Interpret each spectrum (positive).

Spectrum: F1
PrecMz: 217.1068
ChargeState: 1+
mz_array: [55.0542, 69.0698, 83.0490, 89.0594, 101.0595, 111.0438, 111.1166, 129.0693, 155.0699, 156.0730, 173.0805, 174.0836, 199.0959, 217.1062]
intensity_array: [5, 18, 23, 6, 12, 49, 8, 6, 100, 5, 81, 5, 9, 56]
Ion formula C10H17O5+; adduct and structure open. Estimated probability 0.99. RT 3.2 min.
Annotated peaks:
  55.0542: C4H7+
  69.0698: C5H9+
  83.0490: C5H7O+
  89.0594: C4H9O2+
  101.0595: C5H9O2+
  111.0438: C6H7O2+
  111.1166: C8H15+
  155.0699: C8H11O3+
  173.0805: C8H13O4+
  199.0959: C10H15O4+
  217.1062: C10H17O5+ (precursor)

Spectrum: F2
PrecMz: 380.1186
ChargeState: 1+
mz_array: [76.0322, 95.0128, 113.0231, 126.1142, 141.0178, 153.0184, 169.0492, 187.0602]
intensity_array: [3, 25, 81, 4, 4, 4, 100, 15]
Ion formula C14H22NO11+; adduct and structure open. Likely class: Organooxygen compounds. Estimated probability 1.00. RT 3.2 min.
Annotated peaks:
  95.0128: C5H3O2+
  113.0231: C5H5O3+
  169.0492: C8H9O4+
  187.0602: C8H11O5+

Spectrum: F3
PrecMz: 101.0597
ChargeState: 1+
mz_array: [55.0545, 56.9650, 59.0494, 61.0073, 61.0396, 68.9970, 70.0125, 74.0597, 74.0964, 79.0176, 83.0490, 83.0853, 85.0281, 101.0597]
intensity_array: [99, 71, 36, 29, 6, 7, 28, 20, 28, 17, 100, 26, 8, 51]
Ion formula C5H9O2+; adduct and structure open. May be an in-source fragment. Estimated probability 1.00. RT 3.2 min.
Annotated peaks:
  55.0545: C4H7+
  59.0494: C3H7O+
  83.0490: C5H7O+
  85.0281: C4H5O2+
  101.0597: C5H9O2+ (precursor)

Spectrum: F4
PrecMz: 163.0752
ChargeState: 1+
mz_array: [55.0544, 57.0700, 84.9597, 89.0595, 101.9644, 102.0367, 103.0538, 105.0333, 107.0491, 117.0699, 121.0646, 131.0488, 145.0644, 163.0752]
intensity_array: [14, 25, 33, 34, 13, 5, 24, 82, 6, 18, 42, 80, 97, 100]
Ion formula C10H11O2+; adduct and structure open. Estimated probability 1.00. RT 3.2 min.
Annotated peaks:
  55.0544: C4H7+
  103.0538: C8H7+
  105.0333: C7H5O+
  107.0491: C7H7O+
  117.0699: C9H9+
  121.0646: C8H9O+
  131.0488: C9H7O+
  145.0644: C10H9O+
  163.0752: C10H11O2+ (precursor)

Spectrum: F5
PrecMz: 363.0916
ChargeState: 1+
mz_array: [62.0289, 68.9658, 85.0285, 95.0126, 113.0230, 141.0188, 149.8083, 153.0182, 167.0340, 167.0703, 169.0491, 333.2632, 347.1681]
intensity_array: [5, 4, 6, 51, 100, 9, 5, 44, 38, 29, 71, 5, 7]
Ion formula probably C14H19O11+. Estimated probability 0.59. RT 3.3 min.
Annotated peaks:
  85.0285: C4H5O2+
  95.0126: C5H3O2+
  113.0230: C5H5O3+
  141.0188: C6H5O4+
  153.0182: C7H5O4+
  167.0340: C8H7O4+
  167.0703: C9H11O3+
  169.0491: C8H9O4+

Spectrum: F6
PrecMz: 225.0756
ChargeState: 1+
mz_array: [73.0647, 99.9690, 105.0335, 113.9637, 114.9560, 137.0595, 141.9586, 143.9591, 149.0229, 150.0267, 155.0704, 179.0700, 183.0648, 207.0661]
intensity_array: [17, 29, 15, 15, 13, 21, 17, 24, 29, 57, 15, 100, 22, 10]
C11H13O5+; most likely C11H12O5 as [M+H]+. No structure assigned. Estimated probability 0.94. RT 3.3 min.
Annotated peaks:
  73.0647: C4H9O+
  105.0335: C7H5O+
  137.0595: C8H9O2+
  149.0229: C8H5O3+
  155.0704: C8H11O3+
  179.0700: C10H11O3+
  183.0648: C9H11O4+

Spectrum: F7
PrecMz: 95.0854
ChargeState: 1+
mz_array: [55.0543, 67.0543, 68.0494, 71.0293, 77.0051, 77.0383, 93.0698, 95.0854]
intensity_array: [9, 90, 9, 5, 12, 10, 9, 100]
Ion formula C7H11+; adduct and structure open. Estimated probability 1.00. RT 3.4 min.
Annotated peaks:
  55.0543: C4H7+
  67.0543: C5H7+
  95.0854: C7H11+ (precursor)

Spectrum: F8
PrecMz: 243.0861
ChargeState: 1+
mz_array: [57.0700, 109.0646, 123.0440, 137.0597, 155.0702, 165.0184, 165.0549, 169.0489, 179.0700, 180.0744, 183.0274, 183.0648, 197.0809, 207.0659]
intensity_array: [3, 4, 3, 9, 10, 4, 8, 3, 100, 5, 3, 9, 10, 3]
C11H15O6+; most likely C11H14O6 as [M+H]+. No structure assigned. Estimated probability 0.98. RT 3.4 min.
Annotated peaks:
  137.0597: C8H9O2+
  155.0702: C8H11O3+
  165.0549: C9H9O3+
  179.0700: C10H11O3+
  183.0648: C9H11O4+
  197.0809: C10H13O4+

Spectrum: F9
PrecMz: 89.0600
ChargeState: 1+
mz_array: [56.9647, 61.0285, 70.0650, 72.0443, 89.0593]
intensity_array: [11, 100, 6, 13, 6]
Ion formula C4H9O2+; adduct and structure open. May be an in-source fragment. Estimated probability 0.98. RT 3.4 min.
Annotated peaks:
  61.0285: C2H5O2+
  89.0593: C4H9O2+ (precursor)

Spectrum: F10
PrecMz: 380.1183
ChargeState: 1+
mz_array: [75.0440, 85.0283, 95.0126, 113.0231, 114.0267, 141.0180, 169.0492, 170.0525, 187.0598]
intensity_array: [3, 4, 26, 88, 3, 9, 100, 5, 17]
Ion formula C14H22NO11+; adduct and structure open. Likely class: Organooxygen compounds. Estimated probability 1.00. RT 3.4 min.
Annotated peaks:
  95.0126: C5H3O2+
  113.0231: C5H5O3+
  141.0180: C6H5O4+
  169.0492: C8H9O4+
  187.0598: C8H11O5+

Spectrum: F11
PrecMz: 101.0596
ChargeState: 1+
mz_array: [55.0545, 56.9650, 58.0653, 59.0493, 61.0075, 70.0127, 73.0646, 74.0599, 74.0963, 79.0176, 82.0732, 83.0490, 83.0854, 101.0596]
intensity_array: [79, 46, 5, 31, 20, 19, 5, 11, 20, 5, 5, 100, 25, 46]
Ion formula C5H9O2+; adduct and structure open. May be an in-source fragment. Estimated probability 1.00. RT 3.4 min.
Annotated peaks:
  55.0545: C4H7+
  59.0493: C3H7O+
  73.0646: C4H9O+
  83.0490: C5H7O+
  101.0596: C5H9O2+ (precursor)

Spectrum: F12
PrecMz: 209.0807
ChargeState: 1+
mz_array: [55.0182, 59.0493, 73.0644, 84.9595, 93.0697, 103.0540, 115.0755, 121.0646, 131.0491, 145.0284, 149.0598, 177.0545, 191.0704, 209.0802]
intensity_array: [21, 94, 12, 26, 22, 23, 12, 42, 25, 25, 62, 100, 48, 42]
Ion formula C11H13O4+; adduct and structure open. Estimated probability 1.00. RT 3.4 min.
Annotated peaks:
  55.0182: C3H3O+
  59.0493: C3H7O+
  73.0644: C4H9O+
  93.0697: C7H9+
  103.0540: C8H7+
  121.0646: C8H9O+
  131.0491: C9H7O+
  145.0284: C9H5O2+
  149.0598: C9H9O2+
  177.0545: C10H9O3+
  191.0704: C11H11O3+
  209.0802: C11H13O4+ (precursor)
Chance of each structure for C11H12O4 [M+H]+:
  Sinapaldehyde, COc1cc(C=CC=O)cc(OC)c1O (19%)
  Methyl ferulate, COC(=O)C=Cc1ccc(O)c(OC)c1 (6%)
  none of these (75%)

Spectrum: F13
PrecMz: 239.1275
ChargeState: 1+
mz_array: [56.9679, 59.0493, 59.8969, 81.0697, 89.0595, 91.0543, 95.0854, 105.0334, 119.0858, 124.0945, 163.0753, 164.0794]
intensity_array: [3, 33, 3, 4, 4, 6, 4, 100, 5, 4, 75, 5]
C13H19O4+; most likely C13H18O4 as [M+H]+. No structure assigned. Estimated probability 0.99. RT 3.5 min.
Annotated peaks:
  59.0493: C3H7O+
  89.0595: C4H9O2+
  91.0543: C7H7+
  95.0854: C7H11+
  105.0334: C7H5O+
  119.0858: C9H11+
  163.0753: C10H11O2+
Chance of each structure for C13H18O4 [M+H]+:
  2-[2-(2-methoxyethoxy)ethoxy]-1-phenylethanone, COCCOCCOCC(=O)c1ccccc1 (14%)
  1-(2-hydroxypropoxy)propan-2-yl benzoate, CC(O)COCC(C)OC(=O)c1ccccc1 (9%)
  none of these (77%)

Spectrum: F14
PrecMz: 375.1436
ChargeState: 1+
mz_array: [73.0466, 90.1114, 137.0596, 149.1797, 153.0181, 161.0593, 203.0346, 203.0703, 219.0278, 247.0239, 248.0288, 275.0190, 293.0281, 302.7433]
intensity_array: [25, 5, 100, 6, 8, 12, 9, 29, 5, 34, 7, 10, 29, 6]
C20H23O7+; most likely C20H22O7 as [M+H]+. No structure assigned. Estimated probability 0.93. RT 3.5 min.
Annotated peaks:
  137.0596: C8H9O2+
  153.0181: C7H5O4+
  161.0593: C10H9O2+
  203.0346: C11H7O4+
  203.0703: C12H11O3+
  219.0278: C11H7O5+
  247.0239: C12H7O6+
  275.0190: C13H7O7+

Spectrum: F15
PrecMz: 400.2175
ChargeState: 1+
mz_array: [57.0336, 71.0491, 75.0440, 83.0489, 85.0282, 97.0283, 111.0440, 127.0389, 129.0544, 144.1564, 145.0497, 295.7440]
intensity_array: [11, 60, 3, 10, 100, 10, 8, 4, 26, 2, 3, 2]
C16H34NO10+; most likely C16H30O10 as [M+NH4]+. No structure assigned. Estimated probability 0.98. RT 3.5 min.
Annotated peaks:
  57.0336: C3H5O+
  71.0491: C4H7O+
  83.0489: C5H7O+
  85.0282: C4H5O2+
  97.0283: C5H5O2+
  111.0440: C6H7O2+
  127.0389: C6H7O3+
  129.0544: C6H9O3+
Chance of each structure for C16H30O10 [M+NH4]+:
  CCCCOC1OC(COC2OC(C)C(O)C(O)C2O)C(O)C(O)C1O (in silico) (8%)
  CC1OC(OCC2OC(OC(C)(C)C)C(O)C(O)C2O)C(O)C(O)C1O (6%)
  CCCCOC1OC(CO)C(O)C(O)C1OC1OC(C)C(O)C(O)C1O (in silico) (4%)
  CCC(C)OC1OC(COC2OC(C)C(O)C(O)C2O)C(O)C(O)C1O (in silico) (3%)
  none of these (79%)

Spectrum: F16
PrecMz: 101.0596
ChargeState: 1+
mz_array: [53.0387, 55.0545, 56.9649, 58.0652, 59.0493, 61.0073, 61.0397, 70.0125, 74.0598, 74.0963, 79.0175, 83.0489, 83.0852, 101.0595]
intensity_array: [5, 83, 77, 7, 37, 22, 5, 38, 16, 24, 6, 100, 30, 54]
Ion formula C5H9O2+; adduct and structure open. May be an in-source fragment. Estimated probability 1.00. RT 3.6 min.
Annotated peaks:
  53.0387: C4H5+
  55.0545: C4H7+
  59.0493: C3H7O+
  83.0489: C5H7O+
  101.0595: C5H9O2+ (precursor)

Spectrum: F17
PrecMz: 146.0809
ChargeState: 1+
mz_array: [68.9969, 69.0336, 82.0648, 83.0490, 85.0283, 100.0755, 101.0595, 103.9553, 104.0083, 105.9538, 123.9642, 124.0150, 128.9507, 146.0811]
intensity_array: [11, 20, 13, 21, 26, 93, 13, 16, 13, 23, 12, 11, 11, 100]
C6H12NO3+; most likely C6H11NO3 as [M+H]+. No structure assigned. Likely class: Carboxylic acids and derivatives. Estimated probability 0.91. RT 3.6 min.
Annotated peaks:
  68.9969: C3HO2+
  69.0336: C4H5O+
  82.0648: C5H8N+
  83.0490: C5H7O+
  85.0283: C4H5O2+
  100.0755: C5H10NO+
  101.0595: C5H9O2+
  146.0811: C6H12NO3+ (precursor)
Chance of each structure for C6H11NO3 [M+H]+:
  CN1CC(O)CC1C(=O)O (4%)
  O=C(O)C1CCC(O)CN1 (4%)
  O=C(O)C1CC(O)CCN1 (3%)
  none of these (89%)

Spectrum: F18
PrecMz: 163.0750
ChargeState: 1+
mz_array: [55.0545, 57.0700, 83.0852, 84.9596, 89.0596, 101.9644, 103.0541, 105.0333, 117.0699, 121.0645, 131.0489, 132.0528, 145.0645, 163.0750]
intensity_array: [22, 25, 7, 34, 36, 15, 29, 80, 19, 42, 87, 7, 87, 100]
Ion formula C10H11O2+; adduct and structure open. Estimated probability 1.00. RT 3.6 min.
Annotated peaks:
  55.0545: C4H7+
  103.0541: C8H7+
  105.0333: C7H5O+
  117.0699: C9H9+
  121.0645: C8H9O+
  131.0489: C9H7O+
  145.0645: C10H9O+
  163.0750: C10H11O2+ (precursor)

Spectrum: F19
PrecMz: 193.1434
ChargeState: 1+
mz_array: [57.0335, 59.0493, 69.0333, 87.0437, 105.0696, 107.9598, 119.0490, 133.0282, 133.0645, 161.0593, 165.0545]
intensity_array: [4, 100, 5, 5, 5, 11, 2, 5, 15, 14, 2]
C9H21O4+; most likely C9H20O4 as [M+H]+. No structure assigned. Likely class: Organooxygen compounds. Estimated probability 0.95. RT 3.7 min.
Annotated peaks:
  59.0493: C3H7O+
  69.0333: C4H5O+
  87.0437: C4H7O2+
  105.0696: C8H9+
Chance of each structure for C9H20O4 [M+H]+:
  2-[2-(2-hydroxypropoxy)propoxy]propan-1-ol, CC(O)COC(C)COC(C)CO (26%)
  3-[3-(3-hydroxypropoxy)propoxy]propan-1-ol, OCCCOCCCOCCCO (3%)
  none of these (71%)

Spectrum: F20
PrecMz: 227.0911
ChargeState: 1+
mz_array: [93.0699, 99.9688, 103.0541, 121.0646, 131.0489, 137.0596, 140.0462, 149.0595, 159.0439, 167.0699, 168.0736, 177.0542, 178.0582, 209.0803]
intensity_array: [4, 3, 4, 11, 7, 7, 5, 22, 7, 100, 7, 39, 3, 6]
C11H15O5+; most likely C11H14O5 as [M+H]+. No structure assigned. Estimated probability 0.98. RT 3.7 min.
Annotated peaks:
  93.0699: C7H9+
  103.0541: C8H7+
  121.0646: C8H9O+
  131.0489: C9H7O+
  137.0596: C8H9O2+
  149.0595: C9H9O2+
  159.0439: C10H7O2+
  167.0699: C9H11O3+
  177.0542: C10H9O3+
  209.0803: C11H13O4+

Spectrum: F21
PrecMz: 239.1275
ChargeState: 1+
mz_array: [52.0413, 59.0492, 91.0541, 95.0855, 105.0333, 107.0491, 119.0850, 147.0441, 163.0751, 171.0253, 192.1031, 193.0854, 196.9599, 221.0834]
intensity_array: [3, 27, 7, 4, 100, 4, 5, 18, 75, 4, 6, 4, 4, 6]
C13H19O4+; most likely C13H18O4 as [M+H]+. No structure assigned. Estimated probability 0.96. RT 3.7 min.
Annotated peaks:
  59.0492: C3H7O+
  91.0541: C7H7+
  95.0855: C7H11+
  105.0333: C7H5O+
  107.0491: C7H7O+
  119.0850: C9H11+
  163.0751: C10H11O2+
  193.0854: C11H13O3+
Chance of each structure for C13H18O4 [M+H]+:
  2-[2-(2-methoxyethoxy)ethoxy]-1-phenylethanone, COCCOCCOCC(=O)c1ccccc1 (14%)
  1-(2-hydroxypropoxy)propan-2-yl benzoate, CC(O)COCC(C)OC(=O)c1ccccc1 (9%)
  none of these (77%)

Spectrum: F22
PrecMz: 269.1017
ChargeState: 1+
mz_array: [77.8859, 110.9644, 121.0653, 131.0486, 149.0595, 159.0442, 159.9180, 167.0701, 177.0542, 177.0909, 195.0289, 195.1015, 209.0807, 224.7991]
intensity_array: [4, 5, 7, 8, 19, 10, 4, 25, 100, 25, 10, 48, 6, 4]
C13H17O6+; most likely C13H16O6 as [M+H]+. No structure assigned. Estimated probability 0.97. RT 3.7 min.
Annotated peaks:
  121.0653: C8H9O+
  131.0486: C9H7O+
  149.0595: C9H9O2+
  159.0442: C10H7O2+
  167.0701: C9H11O3+
  177.0542: C10H9O3+
  177.0909: C11H13O2+
  195.0289: C9H7O5+
  195.1015: C11H15O3+
  209.0807: C11H13O4+
Chance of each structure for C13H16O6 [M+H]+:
  genipin 10-acetate, COC(=O)C1=COC(O)C2C(COC(C)=O)=CCC12 (11%)
  COC(=O)C1=COC(OC(C)=O)C2C(C=O)CCC12 (9%)
  none of these (80%)

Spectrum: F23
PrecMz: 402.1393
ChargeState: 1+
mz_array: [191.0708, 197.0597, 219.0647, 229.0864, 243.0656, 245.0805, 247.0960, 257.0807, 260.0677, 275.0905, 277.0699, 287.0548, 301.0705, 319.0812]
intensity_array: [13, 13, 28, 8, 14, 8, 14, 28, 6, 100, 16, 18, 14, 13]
C17H24NO10+; most likely C17H20O10 as [M+NH4]+. No structure assigned. Estimated probability 0.96. RT 3.8 min.
Annotated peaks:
  191.0708: C11H11O3+
  197.0597: C13H9O2+
  219.0647: C12H11O4+
  229.0864: C14H13O3+
  243.0656: C14H11O4+
  245.0805: C14H13O4+
  247.0960: C14H15O4+
  257.0807: C15H13O4+
  275.0905: C15H15O5+
  277.0699: C14H13O6+
  287.0548: C15H11O6+
  301.0705: C16H13O6+
  319.0812: C16H15O7+

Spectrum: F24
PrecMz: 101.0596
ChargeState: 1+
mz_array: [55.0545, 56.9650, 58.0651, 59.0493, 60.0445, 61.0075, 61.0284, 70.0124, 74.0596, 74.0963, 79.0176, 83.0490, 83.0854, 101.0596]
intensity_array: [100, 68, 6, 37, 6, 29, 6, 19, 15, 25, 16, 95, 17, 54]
Ion formula C5H9O2+; adduct and structure open. May be an in-source fragment. Estimated probability 1.00. RT 3.8 min.
Annotated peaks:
  55.0545: C4H7+
  59.0493: C3H7O+
  61.0284: C2H5O2+
  83.0490: C5H7O+
  101.0596: C5H9O2+ (precursor)

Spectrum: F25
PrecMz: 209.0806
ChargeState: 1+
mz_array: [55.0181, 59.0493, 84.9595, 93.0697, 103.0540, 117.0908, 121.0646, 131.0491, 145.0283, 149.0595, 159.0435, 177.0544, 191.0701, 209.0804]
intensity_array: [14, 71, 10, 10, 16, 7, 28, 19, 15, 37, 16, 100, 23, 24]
Ion formula C11H13O4+; adduct and structure open. Estimated probability 1.00. RT 3.8 min.
Annotated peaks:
  55.0181: C3H3O+
  59.0493: C3H7O+
  93.0697: C7H9+
  103.0540: C8H7+
  121.0646: C8H9O+
  131.0491: C9H7O+
  145.0283: C9H5O2+
  149.0595: C9H9O2+
  159.0435: C10H7O2+
  177.0544: C10H9O3+
  191.0701: C11H11O3+
  209.0804: C11H13O4+ (precursor)
Chance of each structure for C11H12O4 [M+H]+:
  Sinapaldehyde, COc1cc(C=CC=O)cc(OC)c1O (19%)
  Methyl ferulate, COC(=O)C=Cc1ccc(O)c(OC)c1 (6%)
  none of these (75%)

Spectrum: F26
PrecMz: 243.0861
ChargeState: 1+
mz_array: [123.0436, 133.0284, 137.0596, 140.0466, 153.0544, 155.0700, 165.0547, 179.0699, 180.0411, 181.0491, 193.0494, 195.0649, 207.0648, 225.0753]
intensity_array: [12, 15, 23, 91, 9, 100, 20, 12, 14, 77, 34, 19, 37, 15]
C11H15O6+; most likely C11H14O6 as [M+H]+. No structure assigned. Likely class: Organooxygen compounds. Estimated probability 0.99. RT 3.8 min.
Annotated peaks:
  123.0436: C7H7O2+
  133.0284: C8H5O2+
  137.0596: C8H9O2+
  140.0466: C7H8O3+•
  153.0544: C8H9O3+
  155.0700: C8H11O3+
  165.0547: C9H9O3+
  179.0699: C10H11O3+
  180.0411: C9H8O4+•
  181.0491: C9H9O4+
  193.0494: C10H9O4+
  195.0649: C10H11O4+
  207.0648: C11H11O4+
  225.0753: C11H13O5+
Chance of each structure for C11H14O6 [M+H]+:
  2,3-dihydroxy-1-(4-hydroxy-3,5-dimethoxyphenyl)propan-1-one, COc1cc(C(=O)C(O)CO)cc(OC)c1O (48%)
  methyl 2-hydroxy-2-(4-hydroxy-3,5-dimethoxyphenyl)acetate, COC(=O)C(O)c1cc(OC)c(O)c(OC)c1 (4%)
  none of these (48%)

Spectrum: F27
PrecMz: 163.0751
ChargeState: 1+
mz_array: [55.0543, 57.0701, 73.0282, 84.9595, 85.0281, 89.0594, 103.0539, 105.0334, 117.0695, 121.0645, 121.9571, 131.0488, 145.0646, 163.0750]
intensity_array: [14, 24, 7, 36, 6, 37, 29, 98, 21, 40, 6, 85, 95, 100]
Ion formula C10H11O2+; adduct and structure open. Estimated probability 1.00. RT 3.8 min.
Annotated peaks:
  55.0543: C4H7+
  73.0282: C3H5O2+
  85.0281: C4H5O2+
  103.0539: C8H7+
  105.0334: C7H5O+
  117.0695: C9H9+
  121.0645: C8H9O+
  131.0488: C9H7O+
  145.0646: C10H9O+
  163.0750: C10H11O2+ (precursor)

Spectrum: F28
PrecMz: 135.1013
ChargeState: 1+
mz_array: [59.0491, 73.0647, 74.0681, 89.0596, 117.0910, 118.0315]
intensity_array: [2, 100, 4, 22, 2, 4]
Ion formula C6H15O3+; adduct and structure open. Likely class: Organooxygen compounds. Estimated probability 1.00. RT 3.8 min.
Annotated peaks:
  73.0647: C4H9O+
  89.0596: C4H9O2+

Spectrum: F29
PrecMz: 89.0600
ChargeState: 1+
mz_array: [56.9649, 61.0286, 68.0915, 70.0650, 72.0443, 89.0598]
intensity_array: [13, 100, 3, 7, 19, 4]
Ion formula C4H9O2+; adduct and structure open. May be an in-source fragment. Estimated probability 0.98. RT 3.8 min.
Annotated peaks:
  61.0286: C2H5O2+
  89.0598: C4H9O2+ (precursor)

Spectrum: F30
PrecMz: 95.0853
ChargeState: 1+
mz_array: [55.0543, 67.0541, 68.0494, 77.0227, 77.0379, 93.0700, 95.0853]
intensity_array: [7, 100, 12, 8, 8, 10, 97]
Ion formula C7H11+; adduct and structure open. May be an in-source fragment. Estimated probability 1.00. RT 3.9 min.
Annotated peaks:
  55.0543: C4H7+
  67.0541: C5H7+
  95.0853: C7H11+ (precursor)

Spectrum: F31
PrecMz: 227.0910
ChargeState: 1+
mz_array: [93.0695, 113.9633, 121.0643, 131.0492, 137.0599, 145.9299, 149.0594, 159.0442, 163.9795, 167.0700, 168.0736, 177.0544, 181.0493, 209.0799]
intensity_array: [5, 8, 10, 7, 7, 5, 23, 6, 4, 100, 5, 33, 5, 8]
C11H15O5+; most likely C11H14O5 as [M+H]+. No structure assigned. Estimated probability 0.96. RT 3.9 min.
Annotated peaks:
  93.0695: C7H9+
  121.0643: C8H9O+
  131.0492: C9H7O+
  137.0599: C8H9O2+
  149.0594: C9H9O2+
  159.0442: C10H7O2+
  167.0700: C9H11O3+
  177.0544: C10H9O3+
  181.0493: C9H9O4+
  209.0799: C11H13O4+

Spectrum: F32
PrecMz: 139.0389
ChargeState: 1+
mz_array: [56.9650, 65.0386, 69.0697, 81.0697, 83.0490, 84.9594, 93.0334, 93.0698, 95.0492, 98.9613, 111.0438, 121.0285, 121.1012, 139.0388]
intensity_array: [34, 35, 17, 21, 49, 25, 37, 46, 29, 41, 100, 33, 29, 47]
Ion formula C7H7O3+; adduct and structure open. Estimated probability 1.00. RT 3.9 min.
Annotated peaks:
  65.0386: C5H5+
  83.0490: C5H7O+
  93.0334: C6H5O+
  95.0492: C6H7O+
  111.0438: C6H7O2+
  121.0285: C7H5O2+
  139.0388: C7H7O3+ (precursor)

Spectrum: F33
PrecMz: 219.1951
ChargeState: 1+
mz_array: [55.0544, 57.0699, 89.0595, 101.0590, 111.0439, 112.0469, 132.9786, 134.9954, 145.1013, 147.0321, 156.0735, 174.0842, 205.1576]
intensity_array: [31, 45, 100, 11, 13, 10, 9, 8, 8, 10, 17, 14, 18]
C12H27O3+; most likely C12H26O3 as [M+H]+. No structure assigned. Likely class: Organooxygen compounds. Estimated probability 0.96. RT 3.9 min.
Annotated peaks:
  55.0544: C4H7+
  57.0699: C4H9+
  101.0590: C5H9O2+

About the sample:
Organisms in the study include: Bacteria, Fungi
Instrument: Q Exactive Plus
Study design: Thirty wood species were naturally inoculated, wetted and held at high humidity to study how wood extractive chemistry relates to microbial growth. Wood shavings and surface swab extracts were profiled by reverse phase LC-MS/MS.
Method: reverse phase LC-MS/MS, Q Exactive Plus
Material: wood shavings extract
Extract: 50% methanol soak
Title: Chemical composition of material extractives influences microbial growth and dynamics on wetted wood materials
